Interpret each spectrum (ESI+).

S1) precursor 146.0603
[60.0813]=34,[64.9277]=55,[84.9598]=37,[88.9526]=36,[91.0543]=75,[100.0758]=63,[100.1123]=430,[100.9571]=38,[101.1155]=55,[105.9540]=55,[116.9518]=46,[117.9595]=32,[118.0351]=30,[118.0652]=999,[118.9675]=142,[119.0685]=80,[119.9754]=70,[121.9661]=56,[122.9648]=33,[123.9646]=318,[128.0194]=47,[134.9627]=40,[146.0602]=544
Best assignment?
Ion formula C9H8NO+; adduct and structure open. Class: Indoles and derivatives. Retention time: 2.7 min.
Fragment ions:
- 91.0543 = C7H7+ (loss of C2HNO)
- 118.0652 = C8H8N+ (loss of CO)
- 146.0602 = C9H8NO+ precursor

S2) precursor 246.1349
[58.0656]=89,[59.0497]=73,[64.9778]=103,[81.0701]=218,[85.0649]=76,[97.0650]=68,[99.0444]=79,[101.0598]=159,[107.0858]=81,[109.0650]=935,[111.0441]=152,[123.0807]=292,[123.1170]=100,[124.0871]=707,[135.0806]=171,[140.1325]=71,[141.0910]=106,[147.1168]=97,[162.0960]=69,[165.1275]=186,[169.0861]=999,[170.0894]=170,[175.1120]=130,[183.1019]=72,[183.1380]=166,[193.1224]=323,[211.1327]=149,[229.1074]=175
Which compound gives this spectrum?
C11H20NO5+; most likely C11H16O5 as [M+NH4]+. No structure assigned. Retention time: 2.9 min.
Fragment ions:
- 59.0497 = C3H7O+
- 81.0701 = C6H9+
- 85.0649 = C5H9O+
- 97.0650 = C6H9O+
- 99.0444 = C5H7O2+
- 101.0598 = C5H9O2+
- 107.0858 = C8H11+
- 109.0650 = C7H9O+
- 111.0441 = C6H7O2+
- 123.0807 = C8H11O+
- 123.1170 = C9H15+
- 135.0806 = C9H11O+
- 141.0910 = C8H13O2+
- 169.0861 = C9H13O3+ (loss of C2H7NO2)
- 183.1019 = C10H15O3+ (loss of CH5NO2)
- 229.1074 = C11H17O5+ (loss of NH3)

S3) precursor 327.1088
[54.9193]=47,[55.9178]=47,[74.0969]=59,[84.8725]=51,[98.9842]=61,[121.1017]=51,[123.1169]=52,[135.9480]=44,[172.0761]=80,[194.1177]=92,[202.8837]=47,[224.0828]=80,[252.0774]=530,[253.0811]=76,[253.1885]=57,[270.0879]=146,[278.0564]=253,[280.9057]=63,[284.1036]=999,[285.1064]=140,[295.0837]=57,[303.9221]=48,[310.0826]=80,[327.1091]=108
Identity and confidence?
Ion formula C16H15N4O4+; adduct and structure open. Retention time: 3.4 min.
Fragment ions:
- 172.0761 = C11H10NO+
- 224.0828 = C13H10N3O+
- 252.0774 = C14H10N3O2+ (loss of C2H5NO2)
- 270.0879 = C14H12N3O3+ (loss of C2H3NO)
- 278.0564 = C15H8N3O3+ (loss of CH7NO)
- 284.1036 = C15H14N3O3+ (loss of HNCO)
- 295.0837 = C15H11N4O3+ (loss of CH4O)
- 310.0826 = C16H12N3O4+ (loss of NH3)
- 327.1091 = C16H15N4O4+ precursor

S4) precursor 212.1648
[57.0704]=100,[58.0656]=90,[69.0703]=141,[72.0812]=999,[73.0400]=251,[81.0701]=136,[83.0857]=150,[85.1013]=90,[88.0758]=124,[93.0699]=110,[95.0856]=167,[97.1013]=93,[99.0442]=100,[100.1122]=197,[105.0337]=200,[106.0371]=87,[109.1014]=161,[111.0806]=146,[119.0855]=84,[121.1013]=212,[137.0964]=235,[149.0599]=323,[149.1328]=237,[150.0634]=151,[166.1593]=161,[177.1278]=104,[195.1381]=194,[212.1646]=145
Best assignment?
Ion formula C12H22NO2+; adduct and structure open. Retention time: 3.4 min.
Fragment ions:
- 57.0704 = C4H9+
- 58.0656 = C3H8N+
- 69.0703 = C5H9+
- 72.0812 = C4H10N+
- 81.0701 = C6H9+
- 83.0857 = C6H11+
- 85.1013 = C6H13+
- 88.0758 = C4H10NO+
- 93.0699 = C7H9+
- 95.0856 = C7H11+
- 97.1013 = C7H13+
- 99.0442 = C5H7O2+
- 100.1122 = C6H14N+
- 105.0337 = C7H5O+
- 109.1014 = C8H13+
- 111.0806 = C7H11O+
- 119.0855 = C9H11+ (loss of C3H11NO2)
- 121.1013 = C9H13+ (loss of C3H9NO2)
- 137.0964 = C9H13O+ (loss of C3H9NO)
- 149.1328 = C11H17+ (loss of CH5NO2)
- 166.1593 = C11H20N+ (loss of CH2O2)
- 177.1278 = C12H17O+ (loss of H2O + NH3)
- 195.1381 = C12H19O2+ (loss of NH3)
- 212.1646 = C12H22NO2+ precursor

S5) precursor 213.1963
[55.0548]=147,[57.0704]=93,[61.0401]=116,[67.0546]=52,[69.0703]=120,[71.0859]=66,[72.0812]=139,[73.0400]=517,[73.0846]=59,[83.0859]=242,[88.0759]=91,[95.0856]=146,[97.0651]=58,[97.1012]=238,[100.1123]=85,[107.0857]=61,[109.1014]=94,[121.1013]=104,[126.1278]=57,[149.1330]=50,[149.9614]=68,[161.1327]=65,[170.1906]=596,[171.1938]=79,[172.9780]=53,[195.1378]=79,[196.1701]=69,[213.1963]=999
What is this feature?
C12H25N2O+; most likely C12H24N2O as [M+H]+. No structure assigned. Retention time: 3.8 min.
Candidates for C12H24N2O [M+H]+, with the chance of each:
- C=CCCCCCCCCCNC(N)=O (in silico) 0.20
- 5-nonyl-4,5-dihydro-1,3-oxazol-2-amine, CCCCCCCCCC1CN=C(N)O1 0.05
- something else 0.75
Fragment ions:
- 55.0548 = C4H7+
- 57.0704 = C4H9+
- 67.0546 = C5H7+
- 69.0703 = C5H9+
- 71.0859 = C5H11+
- 72.0812 = C4H10N+
- 73.0400 = C2H5N2O+
- 83.0859 = C6H11+
- 88.0759 = C4H10NO+
- 95.0856 = C7H11+
- 97.0651 = C6H9O+
- 97.1012 = C7H13+
- 100.1123 = C6H14N+
- 107.0857 = C8H11+
- 109.1014 = C8H13+
- 121.1013 = C9H13+ (loss of C3H12N2O)
- 126.1278 = C8H16N+ (loss of C4H9NO)
- 149.1330 = C11H17+ (loss of CH8N2O)
- 170.1906 = C11H24N+ (loss of HNCO)
- 196.1701 = C12H22NO+ (loss of NH3)
- 213.1963 = C12H25N2O+ precursor

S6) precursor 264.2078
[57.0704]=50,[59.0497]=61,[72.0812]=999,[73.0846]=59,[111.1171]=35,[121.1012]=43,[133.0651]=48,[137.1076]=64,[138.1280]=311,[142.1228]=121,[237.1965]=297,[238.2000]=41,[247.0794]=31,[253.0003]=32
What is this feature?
Ion formula C15H26N3O+; adduct and structure open. Retention time: 3.9 min.
Fragment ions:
- 57.0704 = C4H9+
- 59.0497 = C3H7O+
- 72.0812 = C4H10N+
- 121.1012 = C9H13+
- 133.0651 = C9H9O+
- 137.1076 = C8H13N2+
- 138.1280 = C9H16N+
- 142.1228 = C8H16NO+
- 237.1965 = C14H25N2O+ (loss of HCN)

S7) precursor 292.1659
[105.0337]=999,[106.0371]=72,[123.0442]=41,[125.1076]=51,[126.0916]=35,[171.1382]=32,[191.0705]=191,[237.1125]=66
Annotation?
Ion formula C15H22N3O3+; adduct and structure open. Retention time: 4.0 min.
Fragment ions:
- 105.0337 = C7H5O+
- 123.0442 = C7H7O2+
- 125.1076 = C7H13N2+
- 191.0705 = C11H11O3+

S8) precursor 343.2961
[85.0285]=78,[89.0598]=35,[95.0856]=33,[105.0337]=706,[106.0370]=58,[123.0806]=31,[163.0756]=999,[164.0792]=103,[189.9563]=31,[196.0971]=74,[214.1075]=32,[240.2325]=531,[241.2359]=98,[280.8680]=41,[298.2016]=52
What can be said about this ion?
Ion formula C19H39N2O3+; adduct and structure open. Retention time: 4.1 min.
Fragment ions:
- 85.0285 = C4H5O2+
- 105.0337 = C7H5O+
- 163.0756 = C10H11O2+
- 240.2325 = C15H30NO+

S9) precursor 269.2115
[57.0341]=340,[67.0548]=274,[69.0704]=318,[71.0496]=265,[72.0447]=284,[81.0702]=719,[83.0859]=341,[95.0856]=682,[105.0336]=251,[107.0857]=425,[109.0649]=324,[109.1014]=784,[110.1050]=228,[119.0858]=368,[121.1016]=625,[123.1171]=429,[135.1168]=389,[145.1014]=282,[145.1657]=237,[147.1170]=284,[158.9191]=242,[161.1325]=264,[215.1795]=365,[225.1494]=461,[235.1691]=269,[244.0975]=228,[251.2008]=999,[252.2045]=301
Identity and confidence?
Ion formula C16H29O3+; adduct and structure open. Retention time: 4.1 min.
Fragment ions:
- 57.0341 = C3H5O+
- 67.0548 = C5H7+
- 69.0704 = C5H9+
- 71.0496 = C4H7O+
- 81.0702 = C6H9+
- 83.0859 = C6H11+
- 95.0856 = C7H11+
- 105.0336 = C7H5O+
- 107.0857 = C8H11+
- 109.0649 = C7H9O+
- 109.1014 = C8H13+
- 119.0858 = C9H11+
- 121.1016 = C9H13+
- 123.1171 = C9H15+
- 135.1168 = C10H15+
- 145.1014 = C11H13+
- 147.1170 = C11H15+
- 215.1795 = C16H23+ (loss of 3 H2O)
- 225.1494 = C13H21O3+ (loss of C3H8)
- 235.1691 = C15H23O2+ (loss of CH6O)
- 251.2008 = C16H27O2+ (loss of H2O)

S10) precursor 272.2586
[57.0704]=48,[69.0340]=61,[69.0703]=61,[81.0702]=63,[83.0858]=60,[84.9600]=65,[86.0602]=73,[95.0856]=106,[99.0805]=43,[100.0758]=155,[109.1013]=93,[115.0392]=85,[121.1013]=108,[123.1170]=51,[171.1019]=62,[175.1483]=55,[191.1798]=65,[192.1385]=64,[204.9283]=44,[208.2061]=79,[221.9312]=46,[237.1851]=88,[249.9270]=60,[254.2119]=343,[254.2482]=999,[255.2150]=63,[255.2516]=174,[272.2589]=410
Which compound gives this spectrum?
Ion formula C16H34NO2+; adduct and structure open. Retention time: 4.2 min.
Fragment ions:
- 57.0704 = C4H9+
- 69.0340 = C4H5O+
- 69.0703 = C5H9+
- 81.0702 = C6H9+
- 83.0858 = C6H11+
- 86.0602 = C4H8NO+
- 95.0856 = C7H11+
- 99.0805 = C6H11O+
- 100.0758 = C5H10NO+
- 109.1013 = C8H13+
- 121.1013 = C9H13+
- 123.1170 = C9H15+
- 191.1798 = C14H23+ (loss of C2H11NO2)
- 208.2061 = C14H26N+ (loss of C2H8O2)
- 254.2482 = C16H32NO+ (loss of H2O)
- 272.2589 = C16H34NO2+ precursor

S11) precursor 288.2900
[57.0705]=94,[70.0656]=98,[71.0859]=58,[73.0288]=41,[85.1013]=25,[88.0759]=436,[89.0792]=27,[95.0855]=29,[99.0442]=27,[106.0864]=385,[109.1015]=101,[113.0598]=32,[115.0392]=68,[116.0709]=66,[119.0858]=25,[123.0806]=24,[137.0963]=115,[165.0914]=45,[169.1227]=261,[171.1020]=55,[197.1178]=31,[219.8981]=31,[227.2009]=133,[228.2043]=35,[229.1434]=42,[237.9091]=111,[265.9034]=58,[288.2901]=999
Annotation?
Ion formula C17H38NO2+; adduct and structure open. Retention time: 4.2 min.
Fragment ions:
- 57.0705 = C4H9+
- 71.0859 = C5H11+
- 73.0288 = C3H5O2+
- 85.1013 = C6H13+
- 95.0855 = C7H11+
- 109.1015 = C8H13+
- 288.2901 = C17H38NO2+ precursor

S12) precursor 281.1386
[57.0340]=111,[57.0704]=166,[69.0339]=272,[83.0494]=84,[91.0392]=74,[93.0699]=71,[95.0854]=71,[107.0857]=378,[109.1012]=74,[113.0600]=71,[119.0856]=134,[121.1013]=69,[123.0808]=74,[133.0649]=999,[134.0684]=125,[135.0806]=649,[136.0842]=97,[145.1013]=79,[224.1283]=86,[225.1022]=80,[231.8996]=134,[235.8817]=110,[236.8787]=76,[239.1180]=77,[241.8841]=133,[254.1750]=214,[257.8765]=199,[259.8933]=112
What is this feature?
Ion formula C15H21O5+; adduct and structure open. Retention time: 4.4 min.
Fragment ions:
- 57.0340 = C3H5O+
- 57.0704 = C4H9+
- 69.0339 = C4H5O+
- 83.0494 = C5H7O+
- 91.0392 = C3H7O3+
- 93.0699 = C7H9+
- 95.0854 = C7H11+
- 107.0857 = C8H11+
- 109.1012 = C8H13+
- 113.0600 = C6H9O2+
- 119.0856 = C9H11+
- 121.1013 = C9H13+
- 123.0808 = C8H11O+
- 133.0649 = C9H9O+
- 135.0806 = C9H11O+
- 145.1013 = C11H13+

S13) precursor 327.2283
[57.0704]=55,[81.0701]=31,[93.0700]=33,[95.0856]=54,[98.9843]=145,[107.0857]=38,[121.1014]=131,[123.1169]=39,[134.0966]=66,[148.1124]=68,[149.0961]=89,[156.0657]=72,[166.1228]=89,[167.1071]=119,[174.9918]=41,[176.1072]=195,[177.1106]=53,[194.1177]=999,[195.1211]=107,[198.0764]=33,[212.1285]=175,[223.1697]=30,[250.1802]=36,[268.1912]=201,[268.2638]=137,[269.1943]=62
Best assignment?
C17H31N2O4+; most likely C17H27NO4 as [M+NH4]+. No structure assigned. Retention time: 4.5 min.
Fragment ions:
- 57.0704 = C4H9+
- 95.0856 = C7H11+
- 121.1014 = C9H13+
- 134.0966 = C9H12N+
- 148.1124 = C10H14N+
- 149.0961 = C10H13O+
- 156.0657 = C7H10NO3+
- 166.1228 = C10H16NO+
- 167.1071 = C10H15O2+
- 176.1072 = C11H14NO+
- 194.1177 = C11H16NO2+
- 212.1285 = C11H18NO3+
- 268.1912 = C15H26NO3+ (loss of C2H5NO)

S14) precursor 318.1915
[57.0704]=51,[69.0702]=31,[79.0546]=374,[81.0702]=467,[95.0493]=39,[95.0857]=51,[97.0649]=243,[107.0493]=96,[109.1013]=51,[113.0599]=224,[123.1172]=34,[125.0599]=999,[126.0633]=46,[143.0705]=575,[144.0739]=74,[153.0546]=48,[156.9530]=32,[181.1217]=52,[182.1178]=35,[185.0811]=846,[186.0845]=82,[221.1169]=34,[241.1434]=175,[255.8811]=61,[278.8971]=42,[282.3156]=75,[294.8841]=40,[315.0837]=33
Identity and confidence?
C15H28NO6+; most likely C15H24O6 as [M+NH4]+. No structure assigned. Retention time: 4.6 min.
Fragment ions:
- 57.0704 = C4H9+
- 79.0546 = C6H7+
- 81.0702 = C6H9+
- 95.0857 = C7H11+
- 97.0649 = C6H9O+
- 107.0493 = C7H7O+
- 109.1013 = C8H13+
- 113.0599 = C6H9O2+
- 125.0599 = C7H9O2+
- 143.0705 = C7H11O3+
- 153.0546 = C8H9O3+
- 181.1217 = C11H17O2+
- 185.0811 = C9H13O4+
- 241.1434 = C13H21O4+ (loss of C2H7NO2)

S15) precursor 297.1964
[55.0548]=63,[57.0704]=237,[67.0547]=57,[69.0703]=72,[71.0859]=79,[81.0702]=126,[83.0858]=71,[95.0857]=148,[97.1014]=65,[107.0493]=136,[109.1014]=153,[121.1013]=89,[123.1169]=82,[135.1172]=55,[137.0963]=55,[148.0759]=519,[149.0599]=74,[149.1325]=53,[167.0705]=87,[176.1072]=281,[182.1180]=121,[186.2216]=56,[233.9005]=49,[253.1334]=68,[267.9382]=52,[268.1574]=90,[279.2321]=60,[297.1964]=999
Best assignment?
C19H25N2O+; most likely C19H24N2O as [M+H]+. No structure assigned. Class: Benzene and substituted derivatives. Retention time: 4.8 min.
Candidates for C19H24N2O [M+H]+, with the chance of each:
- [4-(diethylamino)phenyl]-[4-(ethylamino)phenyl]methanone, CCNc1ccc(C(=O)c2ccc(N(CC)CC)cc2)cc1 0.35
- [4-(diethylamino)phenyl]-[4-(dimethylamino)phenyl]methanone, CCN(CC)c1ccc(C(=O)c2ccc(N(C)C)cc2)cc1 0.04
- something else 0.61
Fragment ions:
- 55.0548 = C4H7+
- 57.0704 = C4H9+
- 67.0547 = C5H7+
- 69.0703 = C5H9+
- 71.0859 = C5H11+
- 81.0702 = C6H9+
- 83.0858 = C6H11+
- 95.0857 = C7H11+
- 97.1014 = C7H13+
- 107.0493 = C7H7O+
- 109.1014 = C8H13+
- 121.1013 = C9H13+
- 123.1169 = C9H15+
- 135.1172 = C10H15+
- 137.0963 = C9H13O+
- 148.0759 = C9H10NO+
- 149.1325 = C11H17+
- 176.1072 = C11H14NO+
- 253.1334 = C16H17N2O+ (loss of C3H8)
- 268.1574 = C17H20N2O+•
- 297.1964 = C19H25N2O+ precursor

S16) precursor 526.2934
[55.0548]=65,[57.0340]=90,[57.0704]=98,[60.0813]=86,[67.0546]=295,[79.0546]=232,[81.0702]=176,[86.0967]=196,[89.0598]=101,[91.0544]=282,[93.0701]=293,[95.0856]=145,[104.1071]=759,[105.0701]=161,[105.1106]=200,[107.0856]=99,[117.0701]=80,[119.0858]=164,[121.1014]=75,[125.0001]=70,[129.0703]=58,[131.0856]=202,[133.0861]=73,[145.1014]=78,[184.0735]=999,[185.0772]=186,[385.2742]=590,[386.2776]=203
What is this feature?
Ion formula C27H45NO7P+; adduct and structure open. Class: Glycerophospholipids. Retention time: 4.8 min.
Fragment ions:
- 55.0548 = C4H7+
- 57.0340 = C3H5O+
- 57.0704 = C4H9+
- 60.0813 = C3H10N+
- 67.0546 = C5H7+
- 79.0546 = C6H7+
- 81.0702 = C6H9+
- 86.0967 = C5H12N+
- 91.0544 = C7H7+
- 93.0701 = C7H9+
- 95.0856 = C7H11+
- 104.1071 = C5H14NO+
- 105.0701 = C8H9+
- 107.0856 = C8H11+
- 117.0701 = C9H9+
- 119.0858 = C9H11+
- 121.1014 = C9H13+
- 125.0001 = C2H6O4P+
- 129.0703 = C10H9+
- 131.0856 = C10H11+
- 145.1014 = C11H13+
- 184.0735 = C5H15NO4P+
- 385.2742 = C25H37O3+

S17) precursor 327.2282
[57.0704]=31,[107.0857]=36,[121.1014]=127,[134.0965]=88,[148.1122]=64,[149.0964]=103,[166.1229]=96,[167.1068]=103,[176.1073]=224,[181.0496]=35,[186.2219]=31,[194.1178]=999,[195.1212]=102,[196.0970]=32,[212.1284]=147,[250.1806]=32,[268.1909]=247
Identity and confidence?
C17H31N2O4+; most likely C17H27NO4 as [M+NH4]+. No structure assigned. Retention time: 4.9 min.
Fragment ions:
- 121.1014 = C9H13+
- 134.0965 = C9H12N+
- 148.1122 = C10H14N+
- 149.0964 = C10H13O+
- 166.1229 = C10H16NO+
- 167.1068 = C10H15O2+
- 176.1073 = C11H14NO+
- 194.1178 = C11H16NO2+
- 212.1284 = C11H18NO3+
- 268.1909 = C15H26NO3+ (loss of C2H5NO)

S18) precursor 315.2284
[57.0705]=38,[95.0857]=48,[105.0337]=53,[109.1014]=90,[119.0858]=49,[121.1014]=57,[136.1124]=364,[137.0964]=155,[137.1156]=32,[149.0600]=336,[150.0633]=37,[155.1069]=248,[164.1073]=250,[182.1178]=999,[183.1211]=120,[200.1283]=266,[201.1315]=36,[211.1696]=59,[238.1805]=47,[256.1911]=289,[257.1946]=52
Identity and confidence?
Ion formula C16H31N2O4+; adduct and structure open. Retention time: 4.9 min.
Fragment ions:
- 95.0857 = C7H11+
- 105.0337 = C7H5O+
- 109.1014 = C8H13+
- 119.0858 = C9H11+
- 121.1014 = C9H13+
- 136.1124 = C9H14N+
- 137.0964 = C9H13O+
- 149.0600 = C9H9O2+
- 155.1069 = C9H15O2+
- 164.1073 = C10H14NO+
- 182.1178 = C10H16NO2+
- 200.1283 = C10H18NO3+
- 211.1696 = C13H23O2+
- 238.1805 = C14H24NO2+ (loss of C2H7NO2)
- 256.1911 = C14H26NO3+ (loss of C2H5NO)

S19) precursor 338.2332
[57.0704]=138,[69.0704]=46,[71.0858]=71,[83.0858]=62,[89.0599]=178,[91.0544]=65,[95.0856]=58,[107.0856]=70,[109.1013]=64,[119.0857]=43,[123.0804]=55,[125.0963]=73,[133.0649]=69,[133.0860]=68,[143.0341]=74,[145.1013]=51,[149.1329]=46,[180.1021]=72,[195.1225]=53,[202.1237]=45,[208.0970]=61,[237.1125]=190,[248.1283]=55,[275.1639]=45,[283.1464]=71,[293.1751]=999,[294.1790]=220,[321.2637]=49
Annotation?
Ion formula C19H32NO4+; adduct and structure open. Retention time: 4.9 min.
Fragment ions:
- 57.0704 = C4H9+
- 69.0704 = C5H9+
- 71.0858 = C5H11+
- 83.0858 = C6H11+
- 91.0544 = C7H7+
- 95.0856 = C7H11+
- 107.0856 = C8H11+
- 109.1013 = C8H13+
- 119.0857 = C9H11+
- 123.0804 = C8H11O+
- 125.0963 = C8H13O+
- 133.0649 = C9H9O+
- 143.0341 = C6H7O4+
- 145.1013 = C11H13+
- 149.1329 = C11H17+
- 180.1021 = C10H14NO2+
- 208.0970 = C11H14NO3+
- 237.1125 = C13H17O4+
- 275.1639 = C17H23O3+ (loss of C2H9NO)
- 293.1751 = C17H25O4+ (loss of C2H7N)

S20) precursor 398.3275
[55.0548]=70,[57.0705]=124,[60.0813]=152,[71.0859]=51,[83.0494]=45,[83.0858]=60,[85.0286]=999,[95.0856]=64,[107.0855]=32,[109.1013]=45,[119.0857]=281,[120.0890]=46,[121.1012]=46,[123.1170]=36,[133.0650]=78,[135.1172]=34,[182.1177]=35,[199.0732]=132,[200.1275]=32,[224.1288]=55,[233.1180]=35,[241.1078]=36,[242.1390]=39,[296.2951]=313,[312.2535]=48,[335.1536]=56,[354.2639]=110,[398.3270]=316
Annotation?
Ion formula C23H44NO4+; adduct and structure open. Class: Fatty Acyls. Retention time: 4.9 min.
Fragment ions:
- 55.0548 = C4H7+
- 57.0705 = C4H9+
- 60.0813 = C3H10N+
- 71.0859 = C5H11+
- 83.0494 = C5H7O+
- 83.0858 = C6H11+
- 85.0286 = C4H5O2+
- 95.0856 = C7H11+
- 109.1013 = C8H13+
- 119.0857 = C9H11+
- 121.1012 = C9H13+
- 133.0650 = C9H9O+
- 296.2951 = C19H38NO+
- 312.2535 = C18H34NO3+ (loss of C5H10O)
- 354.2639 = C20H36NO4+ (loss of C3H8)
- 398.3270 = C23H44NO4+ precursor

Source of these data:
Organism or sample type: Mus musculus
Instrument: Q Exactive
Preparation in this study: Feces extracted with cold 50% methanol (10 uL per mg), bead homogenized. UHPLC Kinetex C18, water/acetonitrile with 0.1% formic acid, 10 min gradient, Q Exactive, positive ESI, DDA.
Method: C18 positive mode DDA Q Exactive
Study: Maternal Infant Mouse Antibiotics
Repository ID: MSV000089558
